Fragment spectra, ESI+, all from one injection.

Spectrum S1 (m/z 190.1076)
69.0339 30 C4H5O+
85.0650 24 C5H9O+
86.0603 75 C4H8NO+
100.0759 53 C5H10NO+ loss of C3H6O3
102.0916 21 C5H12NO+ loss of C3H4O3
104.0708 23 C4H10NO2+ loss of C4H6O2
130.0501 26 C5H8NO3+ loss of C3H8O
130.0865 21 C6H12NO2+ loss of C2H4O2
144.1022 40 C7H14NO2+ loss of CH2O2
144.1386 67
146.0603 21
154.0865 50 C8H12NO2+ loss of 2 H2O
172.0971 100 C8H14NO3+ loss of H2O
190.1076 26 precursor
-> The ion is C8H16NO4+. (p = 1.00). It comes off at 0.5 min.

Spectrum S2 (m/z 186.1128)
60.0449 26 C2H6NO+
69.0703 64 C5H9+
70.0655 38 C4H8N+
100.0395 98 C4H6NO2+ loss of C5H10O
109.0650 28 C7H9O+ loss of C2H7NO2
114.0916 53 C6H12NO+ loss of C3H4O2
128.1072 55 C7H14NO+ loss of C2H2O2
131.1182 39
140.0709 96 C7H10NO2+ loss of C2H6O
142.0866 37 C7H12NO2+ loss of C2H4O
145.1338 33
146.0603 36
168.1021 28 C9H14NO2+ loss of H2O
186.1127 100 precursor
-> The ion is C9H16NO3+. (p = 1.00). It comes off at 0.6 min.

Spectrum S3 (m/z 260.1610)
83.0607 39 C4H7N2+
84.0447 45 C4H6NO+
86.0967 59 C5H12N+
114.0552 12 C5H8NO2+
129.0661 13 C5H9N2O2+
130.0502 16 C5H8NO3+
132.1022 53 C6H14NO2+
142.0502 33 C6H8NO3+
196.1447 14 C10H18N3O+ loss of CH2O2 + H2O
197.1287 56 C10H17N2O2+ loss of CH5NO2
214.1076 24 C10H16NO4+ loss of CH6N2
242.1503 100 C11H20N3O3+ loss of H2O
243.1345 48 C11H19N2O4+ loss of NH3
243.1535 13
-> Likely formula C11H21N3O4 ([M+H]+, ion C11H22N3O4+). Class: Carboxylic acids and derivatives. (p = 0.95). It comes off at 0.5 min.
Candidates for C11H21N3O4 [M+H]+, with the chance of each: Gln-Ile, CCC(C)C(NC(=O)C(N)CCC(N)=O)C(=O)O: 0.10; Gln-Leu, CC(C)CC(NC(=O)C(N)CCC(N)=O)C(=O)O: 0.06; other: 0.84

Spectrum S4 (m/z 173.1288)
58.0657 4
60.0813 10
72.0448 3 C3H6NO+
72.0812 17 C4H10N+
86.0967 23 C5H12N+ loss of C3H5NO2
100.0759 4 C5H10NO+ from *CCCNC(C)=O
113.1075 6 C6H13N2+ loss of C2H4O2
114.0916 100 C6H12NO+ from *CCCCNC(C)=O
115.0949 6
128.0708 3 C6H10NO2+ loss of C2H7N
128.9509 6
131.1182 54 C6H15N2O+ loss of C2H2O
156.1386 11
173.1288 10 precursor
-> [M+H]+ of N-(4-acetamidobutyl)acetamide (C8H16N2O2); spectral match. CC(=O)NCCCCNC(C)=O. Compound class: Organic acids and derivatives > Carboxylic acids and derivatives. It comes off at 0.5 min.

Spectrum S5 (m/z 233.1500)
56.0501 10 C3H6N+
58.0657 4
70.0656 5 C4H8N+
74.0604 100 C3H8NO+
84.0447 4
86.0967 25 C5H12N+
100.0757 4
101.0712 6 C4H9N2O+
128.0709 5 C6H10NO2+
132.0116 4
132.1022 33 C6H14NO2+
187.1444 26 C9H19N2O2+ loss of CH2O2
215.1395 5 C10H19N2O3+ loss of H2O
233.1501 15 precursor
-> The ion is C10H21N2O4+. Class: Carboxylic acids and derivatives. (p = 1.00). It comes off at 0.5 min.

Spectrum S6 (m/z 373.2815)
70.0656 36 C4H8N+
72.0813 22 C4H10N+
84.0811 53 C5H10N+
86.0967 100 C5H12N+
116.0708 38 C5H10NO2+
118.0866 21 C5H12NO2+
129.1024 30 C6H13N2O+
130.0866 45 C6H12NO2+
147.0766 15
147.1132 61 C6H15N2O2+
163.0758 12
199.1809 34 C11H23N2O+
260.1978 16 C12H26N3O3+
373.2809 18 precursor
-> Tentative: isoleucylisoleucyllysine (C18H36N4O4, [M+H]+), O=C(NC(CCCCN)C(=O)O)C(NC(=O)C(N)C(C)CC)C(C)CC, or a close isomer. It comes off at 0.5 min.

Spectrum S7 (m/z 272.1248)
70.0655 52 C4H8N+
72.0812 100 C4H10N+
84.0810 43 C5H10N+
86.0967 19 C5H12N+
99.0554 18 C4H7N2O+
116.0708 37 C5H10NO2+
127.0392 17 C6H7O3+
127.0505 51 C5H7N2O2+
127.0868 67 C6H11N2O+
155.0454 21 C6H7N2O3+
171.0766 22 C7H11N2O3+
197.0923 78 C9H13N2O3+ loss of C2H5NO2
226.1190 83 C10H16N3O3+ loss of CH2O2
227.1033 15 C10H15N2O4+ loss of CH3NO
-> The ion is C11H18N3O5+. (p = 0.97). It comes off at 0.5 min.

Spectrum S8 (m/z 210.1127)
70.0655 6 C4H8N+
87.0443 17 C4H7O2+
105.0337 34 C7H5O+
121.0650 64 C8H9O+ loss of C3H7NO2
126.0552 10 C6H8NO2+ loss of C5H8O
129.0548 6 C6H9O3+ loss of C5H7N
133.0322 6
149.0600 61 C9H9O2+ loss of C2H7NO
164.1073 100 C10H14NO+ loss of CH2O2
165.1106 12
192.1022 6 C11H14NO2+ loss of H2O
193.0978 5
193.1338 6
210.1129 28 precursor
-> Likely formula C11H15NO3 ([M+H]+, ion C11H16NO3+). (p = 0.91). It comes off at 0.5 min.
Candidates for C11H15NO3 [M+H]+, with the chance of each: 2-(2-hydroxyethylamino)-3-phenylpropanoic acid, O=C(O)C(Cc1ccccc1)NCCO: 0.21; other: 0.79

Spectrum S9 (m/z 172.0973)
71.0496 24 C4H7O+
72.0812 25 C4H10N+
84.0811 13 C5H10N+ loss of C3H4O3
95.0857 17 C7H11+ loss of CH3NO3
99.0919 31
100.0759 100 C5H10NO+ loss of C3H4O2
100.1122 28 C6H14N+ loss of C2O3
109.0651 13 C7H9O+ loss of CH5NO2
113.0236 12 C5H5O3+ loss of C3H9N
117.1025 21
137.0601 16 C8H9O2+ loss of H2O + NH3
154.0865 44 C8H12NO2+ loss of H2O
156.1387 45
172.0971 43 precursor
-> The ion is C8H14NO3+. (p = 0.98). It comes off at 0.6 min.

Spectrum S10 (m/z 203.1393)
70.0655 18 C4H8N+
72.0812 11 C4H10N+
86.0967 34 C5H12N+
100.0395 9 C4H6NO2+
100.0759 100 C5H10NO+
112.0759 29 C6H10NO+ loss of C3H9NO2
116.0708 7 C5H10NO2+ loss of C4H9NO
132.1021 31 C6H14NO2+ loss of C3H5NO
140.0708 11 C7H10NO2+ loss of C2H9NO
142.0865 8 C7H12NO2+ loss of C2H7NO
158.0815 37 C7H12NO3+ loss of C2H7N
158.1178 46 C8H16NO2+ loss of CH3NO
160.0971 12 C7H14NO3+ loss of C2H5N
186.1128 11 C9H16NO3+ loss of NH3
-> Likely formula C9H18N2O3 ([M+H]+, ion C9H19N2O3+). Class: Carboxylic acids and derivatives. (p = 0.92). It comes off at 0.5 min.
Candidates for C9H18N2O3 [M+H]+, with the chance of each: Ala-Leu, CC(C)CC(NC(=O)C(C)N)C(=O)O: 0.11; Ala-Ile, CCC(C)C(NC(=O)C(C)N)C(=O)O: 0.08; other: 0.81

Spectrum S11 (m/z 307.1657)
70.0655 3 C4H8N+
72.0811 3 C4H10N+
84.0810 9 C5H10N+
86.0966 3 C5H12N+
130.0864 4 C6H12NO2+
137.1078 3 C8H13N2+
184.0608 3 C8H10NO4+
203.0818 2 C11H11N2O2+
219.9921 5
225.0638 3
238.0030 4
261.1602 18 C15H21N2O2+ loss of CH2O2
262.1640 4
307.1657 100 precursor
-> Best ion formula, uncertain: C16H23N2O4+. (p = 0.61). It comes off at 0.5 min.

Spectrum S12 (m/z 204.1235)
69.0703 14 C5H9+
86.0967 18 C5H12N+
100.0395 36 C4H6NO2+
100.0758 100 C5H10NO+
112.0759 10 C6H10NO+ loss of C3H8O3
118.0500 7 C4H8NO3+ loss of C5H10O
132.1021 11 C6H14NO2+ loss of C3H4O2
142.0865 7 C7H12NO2+ loss of C2H6O2
146.0603 11
158.0815 12 C7H12NO3+ loss of C2H6O
160.0971 12 C7H14NO3+ loss of C2H4O
168.1022 8 C9H14NO2+ loss of 2 H2O
186.1127 39 C9H16NO3+ loss of H2O
188.0708 17
-> The ion is C9H18NO4+. (p = 1.00). It comes off at 0.6 min.

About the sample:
Species: Mus musculus
MS platform: Q Exactive
Material: feces
Method: C18 positive mode DDA Q Exactive
Title: Maternal Infant Mouse Antibiotics
Repository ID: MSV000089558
